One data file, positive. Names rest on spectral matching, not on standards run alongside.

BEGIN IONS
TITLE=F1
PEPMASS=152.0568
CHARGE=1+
152.0567 999 C5H6N5O+ precursor
135.0302 170 C5H3N4O+
110.0352 101 C4H4N3O+
128.0455 34
109.0513 16 C4H5N4+
108.0812 15
134.0462 9 C5H4N5+
147.0141 6
END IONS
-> C5H5N5O, seen as [M+H]+. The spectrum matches guanine, Nc1nc(=O)c2[nH]cnc2[nH]1 (MSI level 2). Isomers are not excluded. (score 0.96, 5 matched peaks). Energy setting: 27.5.

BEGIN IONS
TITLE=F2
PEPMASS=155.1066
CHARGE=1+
155.1066 999 C9H15O2+ precursor
109.1015 359 C8H13+
67.0550 218 C5H7+
83.0497 143 C5H7O+
150.9688 139
85.0290 116 C4H5O2+
132.9583 102
72.9379 87
137.0961 80 C9H13O+
70.9586 78
END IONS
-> C9H15O2+; most likely C9H14O2 as [M+H]+. No structure assigned. Energy setting: 27.5.
Structure candidates for C9H14O2 [M+H]+, most likely first: CC1=C(O)C(=O)CC(C)(C)C1 (0.40); 2-hydroxy-3-methyl-4-propylcyclopent-2-en-1-one, CCCC1CC(=O)C(O)=C1C (0.15); 2-hydroxy-3-methyl-4-propan-2-ylcyclopent-2-en-1-one, CC1=C(O)C(=O)CC1C(C)C (0.10); 3-hydroxy-2-methyl-4-propan-2-ylcyclopent-2-en-1-one, CC1=C(O)C(C(C)C)CC1=O (0.05); something else (0.30)

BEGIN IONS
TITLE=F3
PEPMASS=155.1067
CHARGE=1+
109.1015 999 C8H13+
67.0550 528 C5H7+
137.0961 420 C9H13O+
113.0600 400 C6H9O2+
155.1066 348 C9H15O2+ precursor
150.9688 335
59.0500 279 C3H7O+
99.0445 256 C5H7O2+
69.0706 252 C5H9+
83.0498 243 C5H7O+
END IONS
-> C9H15O2+; most likely C9H14O2 as [M+H]+. No structure assigned. Energy setting: 27.5.
Structure candidates for C9H14O2 [M+H]+, most likely first: 2-hydroxy-3-methyl-4-propan-2-ylcyclopent-2-en-1-one, CC1=C(O)C(=O)CC1C(C)C (0.08); 3,5,5-Trimethyl-1,2-cyclohexanedione, CC1CC(C)(C)CC(=O)C1=O (0.07); something else (0.85)

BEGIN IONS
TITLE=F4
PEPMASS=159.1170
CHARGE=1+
159.1169 999 C12H15+ precursor
131.0856 708 C10H11+
117.0701 292 C9H9+
144.0934 172 C11H12+•
130.0779 158 C10H10+•
105.0703 154 C8H9+
129.0699 135 C10H9+
91.0548 122 C7H7+
119.0857 76 C9H11+
98.9758 39
END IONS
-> Composition C12H15+; not identified further. Energy setting: 27.5.

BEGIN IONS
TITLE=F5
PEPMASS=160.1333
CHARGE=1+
160.1332 999 C8H18NO2+ precursor
101.0601 629 C5H9O2+
60.0816 488 C3H10N+
55.0551 320 C4H7+
83.0498 168 C5H7O+
59.0500 74 C3H7O+
116.0473 29
END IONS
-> Composition C8H18NO2+; not identified further. Energy setting: 27.5.

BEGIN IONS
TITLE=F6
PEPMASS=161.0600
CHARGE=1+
105.0704 999 C8H9+
133.0650 506 C9H9O+
115.0546 256 C9H7+
103.0548 210 C8H7+
79.0550 145 C6H7+
118.0417 144 C8H6O+•
133.1013 134
161.0598 118 C10H9O2+ precursor
119.0194 80
146.0727 71
END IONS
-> Composition C10H9O2+; not identified further. Energy setting: 27.5.

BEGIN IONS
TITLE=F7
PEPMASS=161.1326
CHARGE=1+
119.0857 999 C9H11+
161.1325 193 C12H17+ precursor
133.1012 155 C10H13+
105.0702 138 C8H9+
91.0548 69 C7H7+
55.0551 65 C4H7+
END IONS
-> Composition C12H17+; not identified further. Energy setting: 27.5.

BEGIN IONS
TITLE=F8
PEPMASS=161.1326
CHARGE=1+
105.0703 999 C8H9+
161.1325 762 C12H17+ precursor
119.0858 729 C9H11+
81.0705 325 C6H9+
133.1013 283 C10H13+
91.0548 170 C7H7+
93.0704 144 C7H9+
79.0549 96 C6H7+
69.0706 79 C5H9+
55.0551 77 C4H7+
END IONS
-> Composition C12H17+; not identified further. Energy setting: 27.5.

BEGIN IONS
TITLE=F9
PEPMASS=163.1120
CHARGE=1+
163.1118 999 C11H15O+ precursor
145.1014 745 C11H13+
121.1015 603 C9H13+
93.0705 584 C7H9+
119.0859 425 C9H11+
81.0706 422 C6H9+
105.0704 359 C8H9+
79.0550 277 C6H7+
107.0860 273 C8H11+
91.0549 189 C7H7+
END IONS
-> Composition C11H15O+; not identified further. Energy setting: 27.5.

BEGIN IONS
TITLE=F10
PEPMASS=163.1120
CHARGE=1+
163.1118 999 C11H15O+ precursor
145.1014 745 C11H13+
121.1015 603 C9H13+
93.0705 584 C7H9+
119.0859 425 C9H11+
81.0706 422 C6H9+
105.0704 359 C8H9+
79.0550 277 C6H7+
107.0860 273 C8H11+
91.0549 189 C7H7+
END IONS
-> Composition C11H15O+; not identified further. Energy setting: 27.5.

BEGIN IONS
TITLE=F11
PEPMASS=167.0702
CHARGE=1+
167.0704 999 C9H11O3+ precursor
123.0443 233 C7H7O2+
78.0471 143 C6H6+•
124.0522 83 C7H8O2+•
79.0549 80 C6H7+
144.0322 80
106.0418 79 C7H6O+•
121.0167 77
107.0496 72 C7H7O+
152.0470 53 C8H8O3+•
END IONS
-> Composition C9H11O3+; not identified further. Energy setting: 27.5.
Structure candidates for C9H12O4 [M+H-H2O]+, most likely first: COc1cc(CO)cc(OC)c1O (0.29); something else (0.71)

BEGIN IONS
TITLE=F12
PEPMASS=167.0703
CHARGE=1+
167.0704 999 C9H11O3+ precursor
123.0444 229 C7H7O2+
78.0471 120 C6H6+•
121.0167 76
106.0419 74 C7H6O+•
124.0522 72 C7H8O2+•
107.0496 70 C7H7O+
144.0323 68
152.0470 67 C8H8O3+•
79.0550 62 C6H7+
END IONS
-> Composition C9H11O3+; not identified further. Energy setting: 27.5.
Structure candidates for C9H12O4 [M+H-H2O]+, most likely first: COc1cc(CO)cc(OC)c1O (0.29); something else (0.71)

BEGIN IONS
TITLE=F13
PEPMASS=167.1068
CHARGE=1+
93.0704 999 C7H9+
121.1014 930 C9H13+
121.0166 292
111.0808 213 C7H11O+
144.0322 211
79.0549 183 C6H7+
81.0705 168 C6H9+
91.0548 141 C7H7+
105.0702 128 C8H9+
107.0859 123 C8H11+
END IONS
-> C10H15O2+; most likely C10H14O2 as [M+H]+. No structure assigned. Energy setting: 27.5.
Structure candidates for C10H14O2 [M+H]+, most likely first: Nepetalactone, CC1=COC(=O)C2C(C)CCC12 (0.07); 3-propan-2-ylidene-5-prop-1-en-2-yloxolan-2-one, C=C(C)C1CC(=C(C)C)C(=O)O1 (0.07); Mintlactone, CC1=C2CCC(C)CC2OC1=O (0.04); 2,4-dimethyl-3-(2-methylprop-1-enyl)-2H-furan-5-one, CC(C)=CC1=C(C)C(=O)OC1C (0.04); something else (0.78)

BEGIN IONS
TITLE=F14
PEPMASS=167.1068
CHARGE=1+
93.0704 999 C7H9+
121.1014 738 C9H13+
111.0808 215 C7H11O+
91.0548 121 C7H7+
81.0705 110 C6H9+
79.0549 107 C6H7+
105.0702 101 C8H9+
121.0167 94
144.0320 77
167.1066 74 C10H15O2+ precursor
END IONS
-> C10H15O2+; most likely C10H14O2 as [M+H]+. No structure assigned. Energy setting: 27.5.
Structure candidates for C10H14O2 [M+H]+, most likely first: Nepetalactone, CC1=COC(=O)C2C(C)CCC12 (0.07); 3-propan-2-ylidene-5-prop-1-en-2-yloxolan-2-one, C=C(C)C1CC(=C(C)C)C(=O)O1 (0.07); Mintlactone, CC1=C2CCC(C)CC2OC1=O (0.04); 2,4-dimethyl-3-(2-methylprop-1-enyl)-2H-furan-5-one, CC(C)=CC1=C(C)C(=O)OC1C (0.04); something else (0.78)

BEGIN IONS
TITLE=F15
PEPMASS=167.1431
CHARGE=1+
107.0859 999 C8H11+
109.1015 545 C8H13+
121.1014 446 C9H13+
149.1325 285 C11H17+
93.0704 243 C7H9+
67.0550 153 C5H7+
81.0705 137 C6H9+
144.0324 113
97.0653 99 C6H9O+
69.0706 98 C5H9+
END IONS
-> C11H19O+; most likely C11H18O as [M+H]+. No structure assigned. Energy setting: 27.5.
Structure candidates for C11H18O [M+H]+, most likely first: 2-(4-methylcyclohex-3-en-1-yl)but-3-en-2-ol, C=CC(C)(O)C1CC=C(C)CC1 (0.25); Nopol, CC1(C)C2CC=C(CCO)C1C2 (0.05); something else (0.70)

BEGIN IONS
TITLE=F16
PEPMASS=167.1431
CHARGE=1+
69.0707 999 C5H9+
167.1431 857 C11H19O+ precursor
149.1326 850 C11H17+
83.0862 818 C6H11+
81.0705 636 C6H9+
67.0550 497 C5H7+
93.0704 440 C7H9+
107.0860 390 C8H11+
55.0551 358 C4H7+
121.0167 291
END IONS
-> Composition C11H19O+; not identified further. Energy setting: 27.5.

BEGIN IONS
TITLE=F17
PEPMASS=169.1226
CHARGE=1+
85.0655 999 C5H9O+
169.1226 975 C10H17O2+ precursor
81.0706 951 C6H9+
123.1172 859 C9H15+
109.1016 811 C8H13+
99.0809 521 C6H11O+
69.0343 478 C4H5O+
67.0551 458 C5H7+
151.1117 396 C10H15O+
71.0501 333 C4H7O+
END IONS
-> Composition C10H17O2+; not identified further. Energy setting: 27.5.

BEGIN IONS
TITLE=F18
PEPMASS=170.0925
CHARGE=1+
96.0687 999
170.0925 792 C7H12N3O2+ precursor
109.0763 734 C6H9N2+
126.1027 260 C6H12N3+
97.0765 221 C5H9N2+
152.0706 135
95.0609 110 C5H7N2+
125.0710 94 C6H9N2O+
134.0601 75
83.0610 74 C4H7N2+
END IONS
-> Level 3: C7H11N3O2 | [M+H]+ | 3-methylhistidine or isomer | Cn1cncc1CC(N)C(=O)O Alternative with the same formula: 1-Methyl-L-histidine (Cn1cnc(CC(N)C(=O)O)c1). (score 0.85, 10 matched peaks). Energy setting: 27.5.

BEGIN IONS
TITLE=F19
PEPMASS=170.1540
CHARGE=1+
170.1539 999 C10H20NO+ precursor
99.0809 612 C6H11O+
71.0863 427 C5H11+
72.0815 182 C4H10N+
116.1072 138 C6H14NO+
128.1071 97 C7H14NO+
55.0551 79 C4H7+
END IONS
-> Composition C10H20NO+; not identified further. Energy setting: 27.5.
Structure candidates, most likely first: N-(3-hydroxybutyl)hexanamide, CCCCCC(=O)NCCC(C)O as [M+H-H2O]+ (0.42); N-(2-hydroxybutyl)hexanamide, CCCCCC(=O)NCC(O)CC as [M+H-H2O]+ (0.06); N-but-3-enylhexanamide, C=CCCNC(=O)CCCCC as [M+H]+ (0.04); something else (0.48)

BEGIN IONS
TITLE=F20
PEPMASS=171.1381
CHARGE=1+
171.1380 999 C10H19O2+ precursor
71.0863 470 C5H11+
72.0452 413
99.0810 345 C6H11O+
89.0716 340
55.0551 125 C4H7+
83.0862 107 C6H11+
81.0706 102 C6H9+
111.0808 84 C7H11O+
97.0653 83 C6H9O+
END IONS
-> C10H19O2+; most likely C10H18O2 as [M+H]+. No structure assigned. Energy setting: 27.5.
Structure candidates for C10H18O2 [M+H]+, most likely first: 3-methylnonane-2,4-dione, CCCCCC(=O)C(C)C(C)=O (0.12); something else (0.88)

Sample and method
Study organism: Rostellularia procumbens
Instrument: Q Exactive
Data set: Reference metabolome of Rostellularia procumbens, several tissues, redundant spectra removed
